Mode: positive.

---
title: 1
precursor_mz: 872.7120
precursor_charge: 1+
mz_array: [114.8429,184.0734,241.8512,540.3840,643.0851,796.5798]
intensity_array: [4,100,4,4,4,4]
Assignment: Fragments are those of a phosphatidylcholine. Mass fits PC 42:1, C50H98NO8P, as [M+H]+.
Peak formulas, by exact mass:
- 184.0734 C5H15NO4P+

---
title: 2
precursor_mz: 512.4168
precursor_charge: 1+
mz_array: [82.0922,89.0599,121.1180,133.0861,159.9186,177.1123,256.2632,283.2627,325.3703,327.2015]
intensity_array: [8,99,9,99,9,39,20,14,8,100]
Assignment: C26H58NO8+; most likely C26H54O8 as [M+NH4]+. No structure assigned. Likely class: Organooxygen compounds.
Peak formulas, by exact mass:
- 327.2015 C14H31O8+
- 256.2632 C16H34NO+
- 177.1123 C8H17O4+
- 133.0861 C6H13O3+
- 89.0599 C4H9O2+
Candidates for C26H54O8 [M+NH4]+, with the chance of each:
- Dodecylheptaglycol, CCCCCCCCCCCCOCCOCCOCCOCCOCCOCCOCCO 0.30
- CCCCCCCCCCC(C)OCCOCCOCCOCCOCCOCCOCCO (in silico) 0.05
- not listed 0.65

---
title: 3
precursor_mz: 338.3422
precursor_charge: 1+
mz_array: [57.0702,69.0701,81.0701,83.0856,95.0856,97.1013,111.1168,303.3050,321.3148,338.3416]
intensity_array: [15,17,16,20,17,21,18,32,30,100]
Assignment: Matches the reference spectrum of FA 22:1 amide: C22H43NO, ion [M+H]+. (fatty acid amide).
Peak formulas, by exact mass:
- 338.3416 C22H44NO+ (precursor)
- 321.3148 C22H41O+ (loss of NH3)
- 303.3050 C22H39+ (loss of H2O + NH3)
- 111.1168 C8H15+
- 97.1013 C7H13+
- 95.0856 C7H11+
- 83.0856 C6H11+
- 81.0701 C6H9+
- 69.0701 C5H9+
- 57.0702 C4H9+

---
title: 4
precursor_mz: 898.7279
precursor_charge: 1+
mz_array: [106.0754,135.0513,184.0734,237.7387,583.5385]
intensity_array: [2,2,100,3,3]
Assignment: Level 3: PC 44:2 | C52H100NO8P | [M+H]+.
Peak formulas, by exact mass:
- 184.0734 C5H15NO4P+

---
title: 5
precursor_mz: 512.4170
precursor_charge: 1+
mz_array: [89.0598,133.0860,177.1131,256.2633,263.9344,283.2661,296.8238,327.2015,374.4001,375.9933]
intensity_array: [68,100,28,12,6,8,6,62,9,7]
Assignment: C26H58NO8+; most likely C26H54O8 as [M+NH4]+. No structure assigned. Likely class: Organooxygen compounds.
Peak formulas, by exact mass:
- 327.2015 C14H31O8+
- 256.2633 C16H34NO+
- 177.1131 C8H17O4+
- 133.0860 C6H13O3+
- 89.0598 C4H9O2+
Candidates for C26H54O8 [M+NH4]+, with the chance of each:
- Dodecylheptaglycol, CCCCCCCCCCCCOCCOCCOCCOCCOCCOCCOCCO 0.30
- CCCCCCCCCCC(C)OCCOCCOCCOCCOCCOCCOCCO (in silico) 0.05
- not listed 0.65

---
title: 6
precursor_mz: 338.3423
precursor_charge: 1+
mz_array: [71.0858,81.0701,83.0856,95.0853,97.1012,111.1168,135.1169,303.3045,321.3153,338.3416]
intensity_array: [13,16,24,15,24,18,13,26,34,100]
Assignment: Composition C22H44NO+; not identified further. Likely class: Fatty Acyls. May be an in-source fragment.
Peak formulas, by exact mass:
- 338.3416 C22H44NO+ (precursor)
- 321.3153 C22H41O+ (loss of NH3)
- 303.3045 C22H39+ (loss of H2O + NH3)
- 135.1169 C10H15+
- 111.1168 C8H15+
- 97.1012 C7H13+
- 95.0853 C7H11+
- 83.0856 C6H11+
- 81.0701 C6H9+
- 71.0858 C5H11+

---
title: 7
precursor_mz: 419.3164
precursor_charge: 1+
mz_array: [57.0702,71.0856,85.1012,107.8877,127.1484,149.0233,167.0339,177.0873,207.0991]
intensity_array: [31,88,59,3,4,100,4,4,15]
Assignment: Formula C26H42O4 ([M+H]+), rings plus double bonds: 6. No structure assigned.
Peak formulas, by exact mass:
- 149.0233 C8H5O3+
- 127.1484 C9H19+
- 85.1012 C6H13+
- 71.0856 C5H11+
- 57.0702 C4H9+

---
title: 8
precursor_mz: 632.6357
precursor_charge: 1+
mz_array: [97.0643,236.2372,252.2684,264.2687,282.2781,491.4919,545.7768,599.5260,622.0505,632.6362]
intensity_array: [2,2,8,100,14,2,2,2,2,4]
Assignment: Fragments are those of a ceramide. Mass fits Cer 18:1;O2/24:0, C42H83NO3, as [M+H-H2O]+.
Peak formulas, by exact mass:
- 632.6362 C42H82NO2+ (precursor)
- 282.2781 C18H36NO+
- 264.2687 C18H34N+
- 252.2684 C17H34N+

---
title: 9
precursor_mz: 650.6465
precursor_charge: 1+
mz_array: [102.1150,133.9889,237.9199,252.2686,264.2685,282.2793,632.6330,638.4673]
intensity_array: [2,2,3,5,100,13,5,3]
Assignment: ceramide; Cer 18:1;O2/24:0; C42H83NO3; [M+H]+.
Peak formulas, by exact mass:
- 632.6330 C42H82NO2+ (loss of H2O)
- 282.2793 C18H36NO+
- 264.2685 C18H34N+
- 252.2686 C17H34N+

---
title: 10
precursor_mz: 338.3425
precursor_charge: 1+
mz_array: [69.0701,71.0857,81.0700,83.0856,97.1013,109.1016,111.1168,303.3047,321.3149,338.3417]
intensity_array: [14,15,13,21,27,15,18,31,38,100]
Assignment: Composition C22H44NO+; not identified further. May be an in-source fragment.
Peak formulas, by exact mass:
- 338.3417 C22H44NO+ (precursor)
- 321.3149 C22H41O+ (loss of NH3)
- 303.3047 C22H39+ (loss of H2O + NH3)
- 111.1168 C8H15+
- 109.1016 C8H13+
- 97.1013 C7H13+
- 83.0856 C6H11+
- 81.0700 C6H9+
- 71.0857 C5H11+
- 69.0701 C5H9+

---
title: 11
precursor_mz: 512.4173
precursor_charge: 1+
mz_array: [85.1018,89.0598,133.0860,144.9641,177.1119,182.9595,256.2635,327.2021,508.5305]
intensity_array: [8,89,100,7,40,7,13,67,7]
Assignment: C26H58NO8+; most likely C26H54O8 as [M+NH4]+. No structure assigned. Likely class: Organooxygen compounds.
Peak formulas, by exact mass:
- 327.2021 C14H31O8+
- 256.2635 C16H34NO+
- 177.1119 C8H17O4+
- 133.0860 C6H13O3+
- 89.0598 C4H9O2+
- 85.1018 C6H13+
Candidates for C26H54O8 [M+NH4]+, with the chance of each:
- Dodecylheptaglycol, CCCCCCCCCCCCOCCOCCOCCOCCOCCOCCOCCO 0.30
- CCCCCCCCCCC(C)OCCOCCOCCOCCOCCOCCOCCO (in silico) 0.05
- not listed 0.65

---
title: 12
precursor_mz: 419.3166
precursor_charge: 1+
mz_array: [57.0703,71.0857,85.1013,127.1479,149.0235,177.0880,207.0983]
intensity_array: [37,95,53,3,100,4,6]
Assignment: Ion C26H43O4+; neutral C26H42O4, RDBE 6; structure open.
Peak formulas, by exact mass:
- 149.0235 C8H5O3+
- 85.1013 C6H13+
- 71.0857 C5H11+
- 57.0703 C4H9+

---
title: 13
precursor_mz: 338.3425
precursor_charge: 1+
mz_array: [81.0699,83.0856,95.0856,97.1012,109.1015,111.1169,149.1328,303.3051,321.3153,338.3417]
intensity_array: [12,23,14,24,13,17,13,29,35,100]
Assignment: [M+H]+ of FA 22:1 amide, C22H43NO; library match, given at the level the spectrum supports.
Peak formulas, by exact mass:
- 338.3417 C22H44NO+ (precursor)
- 321.3153 C22H41O+ (loss of NH3)
- 303.3051 C22H39+ (loss of H2O + NH3)
- 149.1328 C11H17+
- 111.1169 C8H15+
- 109.1015 C8H13+
- 97.1012 C7H13+
- 95.0856 C7H11+
- 83.0856 C6H11+
- 81.0699 C6H9+

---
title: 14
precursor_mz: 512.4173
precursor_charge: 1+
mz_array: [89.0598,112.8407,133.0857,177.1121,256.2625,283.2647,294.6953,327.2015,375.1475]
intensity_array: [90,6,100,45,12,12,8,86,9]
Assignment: C26H58NO8+; most likely C26H54O8 as [M+NH4]+. No structure assigned. Likely class: Organooxygen compounds.
Peak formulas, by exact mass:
- 327.2015 C14H31O8+
- 256.2625 C16H34NO+
- 177.1121 C8H17O4+
- 133.0857 C6H13O3+
- 89.0598 C4H9O2+
Candidates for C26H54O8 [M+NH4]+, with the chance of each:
- Dodecylheptaglycol, CCCCCCCCCCCCOCCOCCOCCOCCOCCOCCOCCO 0.30
- CCCCCCCCCCC(C)OCCOCCOCCOCCOCCOCCOCCO (in silico) 0.05
- not listed 0.65

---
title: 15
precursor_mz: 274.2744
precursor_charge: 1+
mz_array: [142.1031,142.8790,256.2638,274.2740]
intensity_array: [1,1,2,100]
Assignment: Composition C16H36NO2+; not identified further.
Peak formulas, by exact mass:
- 274.2740 C16H36NO2+ (precursor)
- 256.2638 C16H34NO+ (loss of H2O)

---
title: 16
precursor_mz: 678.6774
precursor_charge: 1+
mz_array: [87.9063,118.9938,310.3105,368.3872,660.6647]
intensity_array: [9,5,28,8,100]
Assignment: Composition C44H88NO3+; not identified further.
Peak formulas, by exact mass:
- 660.6647 C44H86NO2+ (loss of H2O)
- 310.3105 C20H40NO+

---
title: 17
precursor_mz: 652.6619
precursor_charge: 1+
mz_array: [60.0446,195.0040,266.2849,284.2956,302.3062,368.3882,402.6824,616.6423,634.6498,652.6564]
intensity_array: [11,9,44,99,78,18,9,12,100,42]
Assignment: C42H86NO3+; most likely C42H85NO3 as [M+H]+. No structure assigned. Likely class: Sphingolipids.
Peak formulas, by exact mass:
- 652.6564 C42H86NO3+ (precursor)
- 634.6498 C42H84NO2+ (loss of H2O)
- 616.6423 C42H82NO+ (loss of 2 H2O)
- 368.3882 C24H50NO+
- 302.3062 C18H40NO2+
- 284.2956 C18H38NO+
- 266.2849 C18H36N+
- 60.0446 C2H6NO+

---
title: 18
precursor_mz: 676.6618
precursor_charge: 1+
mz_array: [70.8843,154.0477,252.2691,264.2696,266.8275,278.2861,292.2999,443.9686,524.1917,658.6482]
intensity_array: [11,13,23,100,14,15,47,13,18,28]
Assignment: C44H86NO3+; most likely C44H85NO3 as [M+H]+. No structure assigned. Likely class: Sphingolipids.
Peak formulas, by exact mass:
- 658.6482 C44H84NO2+ (loss of H2O)
- 292.2999 C20H38N+
- 264.2696 C18H34N+
- 252.2691 C17H34N+

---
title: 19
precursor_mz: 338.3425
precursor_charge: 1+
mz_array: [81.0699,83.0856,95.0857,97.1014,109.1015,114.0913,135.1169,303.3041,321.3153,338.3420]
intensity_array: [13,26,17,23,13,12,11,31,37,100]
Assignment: Composition C22H44NO+; not identified further. Likely class: Fatty Acyls. May be an in-source fragment.
Peak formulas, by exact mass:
- 338.3420 C22H44NO+ (precursor)
- 321.3153 C22H41O+ (loss of NH3)
- 303.3041 C22H39+ (loss of H2O + NH3)
- 135.1169 C10H15+
- 114.0913 C6H12NO+
- 109.1015 C8H13+
- 97.1014 C7H13+
- 95.0857 C7H11+
- 83.0856 C6H11+
- 81.0699 C6H9+

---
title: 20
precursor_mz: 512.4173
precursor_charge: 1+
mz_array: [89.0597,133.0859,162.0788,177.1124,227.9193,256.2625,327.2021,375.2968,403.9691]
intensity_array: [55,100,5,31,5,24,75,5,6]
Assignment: Composition C26H58NO8+; not identified further. Likely class: Organooxygen compounds.
Peak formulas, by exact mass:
- 327.2021 C14H31O8+
- 256.2625 C16H34NO+
- 177.1124 C8H17O4+
- 133.0859 C6H13O3+
- 89.0597 C4H9O2+

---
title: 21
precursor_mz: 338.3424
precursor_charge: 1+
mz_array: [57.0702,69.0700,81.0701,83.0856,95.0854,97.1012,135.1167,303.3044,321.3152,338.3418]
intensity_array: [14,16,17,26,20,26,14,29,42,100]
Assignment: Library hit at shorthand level: FA 22:1 amide | C22H43NO | [M+H]+. Double-bond position and branching are not determined.
Peak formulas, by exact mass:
- 338.3418 C22H44NO+ (precursor)
- 321.3152 C22H41O+ (loss of NH3)
- 303.3044 C22H39+ (loss of H2O + NH3)
- 135.1167 C10H15+
- 97.1012 C7H13+
- 95.0854 C7H11+
- 83.0856 C6H11+
- 81.0701 C6H9+
- 69.0700 C5H9+
- 57.0702 C4H9+

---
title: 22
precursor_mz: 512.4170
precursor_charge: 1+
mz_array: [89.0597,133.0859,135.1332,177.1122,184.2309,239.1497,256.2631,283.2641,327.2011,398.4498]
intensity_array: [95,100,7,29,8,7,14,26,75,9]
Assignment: C26H58NO8+; most likely C26H54O8 as [M+NH4]+. No structure assigned. Likely class: Organooxygen compounds.
Peak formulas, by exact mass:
- 327.2011 C14H31O8+
- 256.2631 C16H34NO+
- 239.1497 C10H23O6+
- 177.1122 C8H17O4+
- 133.0859 C6H13O3+
- 89.0597 C4H9O2+
Candidates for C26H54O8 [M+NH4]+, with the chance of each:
- Dodecylheptaglycol, CCCCCCCCCCCCOCCOCCOCCOCCOCCOCCOCCO 0.30
- CCCCCCCCCCC(C)OCCOCCOCCOCCOCCOCCOCCO (in silico) 0.05
- not listed 0.65

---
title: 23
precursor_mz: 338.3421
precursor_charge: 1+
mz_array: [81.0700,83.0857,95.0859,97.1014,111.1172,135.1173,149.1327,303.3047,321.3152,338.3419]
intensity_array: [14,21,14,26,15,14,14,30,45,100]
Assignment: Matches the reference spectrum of FA 22:1 amide: C22H43NO, ion [M+H]+. Double-bond position and branching are not determined.
Peak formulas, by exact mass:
- 338.3419 C22H44NO+ (precursor)
- 321.3152 C22H41O+ (loss of NH3)
- 303.3047 C22H39+ (loss of H2O + NH3)
- 149.1327 C11H17+
- 135.1173 C10H15+
- 111.1172 C8H15+
- 97.1014 C7H13+
- 95.0859 C7H11+
- 83.0857 C6H11+
- 81.0700 C6H9+

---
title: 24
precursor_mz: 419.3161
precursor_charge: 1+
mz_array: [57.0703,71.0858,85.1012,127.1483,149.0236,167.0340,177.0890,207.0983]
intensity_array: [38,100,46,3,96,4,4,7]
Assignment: Precursor ion composition C26H43O4+; no structure assigned.
Peak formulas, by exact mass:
- 149.0236 C8H5O3+
- 85.1012 C6H13+
- 71.0858 C5H11+
- 57.0703 C4H9+

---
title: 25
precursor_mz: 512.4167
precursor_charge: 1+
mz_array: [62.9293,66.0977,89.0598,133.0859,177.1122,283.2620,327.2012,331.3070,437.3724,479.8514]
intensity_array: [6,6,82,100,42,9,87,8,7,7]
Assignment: C26H58NO8+; most likely C26H54O8 as [M+NH4]+. No structure assigned. Likely class: Organooxygen compounds.
Peak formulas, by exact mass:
- 327.2012 C14H31O8+
- 177.1122 C8H17O4+
- 133.0859 C6H13O3+
- 89.0598 C4H9O2+
Candidates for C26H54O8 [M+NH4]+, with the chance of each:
- Dodecylheptaglycol, CCCCCCCCCCCCOCCOCCOCCOCCOCCOCCOCCO 0.30
- CCCCCCCCCCC(C)OCCOCCOCCOCCOCCOCCOCCO (in silico) 0.05
- not listed 0.65

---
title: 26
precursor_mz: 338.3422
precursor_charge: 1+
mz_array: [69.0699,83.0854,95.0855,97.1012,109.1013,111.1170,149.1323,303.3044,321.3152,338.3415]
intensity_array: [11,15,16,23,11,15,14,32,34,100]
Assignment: [M+H]+ of FA 22:1 amide, C22H43NO; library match, given at the level the spectrum supports. The chain is known only by its carbons and double bonds. Class: fatty acid amide.
Peak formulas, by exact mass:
- 338.3415 C22H44NO+ (precursor)
- 321.3152 C22H41O+ (loss of NH3)
- 303.3044 C22H39+ (loss of H2O + NH3)
- 149.1323 C11H17+
- 111.1170 C8H15+
- 109.1013 C8H13+
- 97.1012 C7H13+
- 95.0855 C7H11+
- 83.0854 C6H11+
- 69.0699 C5H9+

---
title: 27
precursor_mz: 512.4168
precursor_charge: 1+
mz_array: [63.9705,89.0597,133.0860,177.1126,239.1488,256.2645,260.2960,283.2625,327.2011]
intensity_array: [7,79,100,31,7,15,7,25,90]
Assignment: C26H58NO8+; most likely C26H54O8 as [M+NH4]+. No structure assigned. Likely class: Organooxygen compounds.
Peak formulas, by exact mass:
- 327.2011 C14H31O8+
- 256.2645 C16H34NO+
- 239.1488 C10H23O6+
- 177.1126 C8H17O4+
- 133.0860 C6H13O3+
- 89.0597 C4H9O2+
Candidates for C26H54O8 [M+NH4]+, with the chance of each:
- Dodecylheptaglycol, CCCCCCCCCCCCOCCOCCOCCOCCOCCOCCOCCO 0.30
- CCCCCCCCCCC(C)OCCOCCOCCOCCOCCOCCOCCO (in silico) 0.05
- not listed 0.65

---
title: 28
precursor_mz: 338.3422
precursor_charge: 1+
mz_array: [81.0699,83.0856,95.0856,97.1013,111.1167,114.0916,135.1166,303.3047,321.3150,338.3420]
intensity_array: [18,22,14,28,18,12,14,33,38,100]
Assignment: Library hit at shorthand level: FA 22:1 amide | C22H43NO | [M+H]+. The chain is known only by its carbons and double bonds. Compound class: fatty acid amide.
Peak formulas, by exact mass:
- 338.3420 C22H44NO+ (precursor)
- 321.3150 C22H41O+ (loss of NH3)
- 303.3047 C22H39+ (loss of H2O + NH3)
- 135.1166 C10H15+
- 114.0916 C6H12NO+
- 111.1167 C8H15+
- 97.1013 C7H13+
- 95.0856 C7H11+
- 83.0856 C6H11+
- 81.0699 C6H9+

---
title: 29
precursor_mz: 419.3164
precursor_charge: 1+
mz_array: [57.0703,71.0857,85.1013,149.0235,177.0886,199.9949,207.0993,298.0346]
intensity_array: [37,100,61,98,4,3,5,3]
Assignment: Formula only (level 4): C26H42O4, [M+H]+.
Peak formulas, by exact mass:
- 149.0235 C8H5O3+
- 85.1013 C6H13+
- 71.0857 C5H11+
- 57.0703 C4H9+

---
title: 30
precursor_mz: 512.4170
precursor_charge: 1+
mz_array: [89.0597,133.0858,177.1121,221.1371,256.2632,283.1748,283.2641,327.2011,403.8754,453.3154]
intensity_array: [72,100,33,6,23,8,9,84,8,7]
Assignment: Composition C26H58NO8+; not identified further.
Peak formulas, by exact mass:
- 327.2011 C14H31O8+
- 283.1748 C12H27O7+
- 256.2632 C16H34NO+
- 177.1121 C8H17O4+
- 133.0858 C6H13O3+
- 89.0597 C4H9O2+

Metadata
Organism or sample type: Homo sapiens
Instrument: Thermo Q Exactive Orbitrap
Material: LNCaP AI cells
Strain: LNCaP AI
Method: positive polarity, reversed-phase C18
Extract: butanol-methanol (1:1)
This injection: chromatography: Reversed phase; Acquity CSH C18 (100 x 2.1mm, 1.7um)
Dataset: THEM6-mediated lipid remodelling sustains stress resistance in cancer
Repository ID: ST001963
